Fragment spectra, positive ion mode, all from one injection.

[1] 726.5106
59.0681, 1
100.1138, 2
146.9831, 1
184.0728, 18 (C5H15NO4P+)
237.0761, 1 (C12H13O5+)
245.1825, 1
299.2576, 1 (C18H35O3+)
313.2778, 2 (C22H35N+•)
341.3116, 1
389.0682, 1
537.4837, 5
585.4822, 10
585.5208, 2
726.5070, 100 (C40H73NO8P+ (precursor))
Result: The ion is C40H73NO8P+. Retention time: 299 s.

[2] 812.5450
184.0742, 43 (C5H15NO4P+)
284.3307, 6 (C19H42N+)
311.2657, 2
313.2747, 100 (C19H37O3+)
337.2785, 14 (C24H35N+•)
341.3046, 5 (C21H41O3+)
361.2661, 9
385.2778, 76 (C28H35N+•)
387.2935, 11 (C28H37N+•)
621.4905, 7
623.5010, 47
626.4952, 10
627.5261, 24
680.4752, 2
754.5325, 2
759.5067, 30 (C40H74NO10P+•)
777.4727, 6
777.5194, 32
794.5544, 15
794.5781, 54
795.5226, 56 (C44H76O10P+ (NH3 lost))
Result: The ion is C44H79NO10P+. Retention time: 299 s.

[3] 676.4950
124.9987, 1
169.0301, 1
184.0728, 30 (C5H15NO4P+)
219.2151, 1
284.3319, 7 (C19H42N+)
285.3296, 1
285.3413, 2
286.3447, 2
298.3462, 1
311.2629, 1
405.2313, 1
533.4504, 1
547.4747, 39 (C35H63O4+)
659.4514, 2
659.4758, 1
674.3389, 1
676.4908, 100 (C36H71NO8P+ (precursor))
Result: Level 3: PC 28:1 | C36H70NO8P | [M+H]+. Retention time: 300 s.

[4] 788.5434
184.0725, 100 (C5H15NO4P+)
185.0747, 7
284.3295, 5
309.2394, 6
311.2577, 63 (C19H35O3+)
313.2753, 19 (C19H37O3+)
335.2577, 18 (C21H35O3+)
337.2744, 26 (C21H37O3+)
339.2910, 31 (C21H39O3+)
361.2758, 7 (C23H37O3+)
363.2870, 57
365.3068, 10 (C23H41O3+)
597.4762, 5 (C35H65O7+)
598.4696, 4 (C34H64NO7+)
598.4942, 8 (C35H69NO4P+)
599.5001, 77
603.5269, 14
647.5081, 7
730.5638, 4
735.4977, 11 (C42H72O8P+ (2 H2O + NH3 lost))
735.5258, 6
753.4979, 9
753.5178, 17
770.5210, 6
770.5586, 9
770.5928, 8
771.4943, 19
771.5225, 30 (C42H76O10P+ (NH3 lost))
Result: Tentative composition C42H79NO10P+. Likely class: Glycerophospholipids. Retention time: 301 s.

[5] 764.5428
135.1186, 1
184.0740, 5 (C5H15NO4P+)
237.2212, 2
284.3238, 2
285.2289, 1
311.2570, 92 (C19H35O3+)
313.2766, 13 (C22H35N+•)
337.2740, 14 (C21H37O3+)
338.2247, 1
339.2896, 100 (C21H39O3+)
573.4968, 3
575.4959, 14
575.5328, 1
579.5414, 1
605.4883, 3
623.4716, 4
623.5027, 3
711.4728, 3
729.5037, 9 (C40H74O9P+ (H2O + NH3 lost))
729.5236, 4
747.4847, 5
747.5217, 34 (C40H76O10P+ (NH3 lost))
764.5472, 64 (C40H79NO10P+ (precursor))
Result: Tentative composition C40H79NO10P+. Retention time: 304 s.

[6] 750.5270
81.0737, 1
184.0719, 37
478.3338, 3
496.3400, 10 (C24H51NO7P+)
561.4881, 100 (C36H65O4+)
567.4269, 2
590.5286, 1
621.4825, 7
621.5148, 3
733.4907, 13
748.1348, 1
Result: [M+NH4]+ of PG 33:2, C39H73O10P (rule-based lipid annotation). Retention time: 306 s.

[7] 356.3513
83.0876, 1
93.0837, 2
100.1122, 7 (C6H14N+)
116.9664, 2
195.0363, 2
241.2154, 3
268.2974, 2
282.3188, 4
310.3488, 100 (C21H44N+ (CH2O2 lost))
338.3414, 38 (C22H44NO+ (H2O lost))
338.3661, 7
339.2524, 2
339.3223, 3
339.3443, 30
356.3534, 72 (C22H46NO2+ (precursor))
Result: The ion is C22H46NO2+. Retention time: 307 s.

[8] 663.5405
59.0634, 4
125.0012, 1
184.0734, 43 (C5H15NO4P+)
195.0392, 3
196.0378, 1
284.3311, 3 (C19H42N+)
285.3289, 2 (C18H41N2+)
495.2666, 2
526.2131, 1
548.4768, 1
556.2552, 1
578.4447, 1
603.3835, 1
663.5419, 100 (C36H76N2O6P+ (precursor))
Result: Level 3: SM 31:0;O2 | C36H75N2O6P | [M+H]+. Retention time: 311 s.

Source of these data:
Source: Homo sapiens
Strain: Huh-7
Material: cultured liver cells
Method: positive mode QTOF
Dataset: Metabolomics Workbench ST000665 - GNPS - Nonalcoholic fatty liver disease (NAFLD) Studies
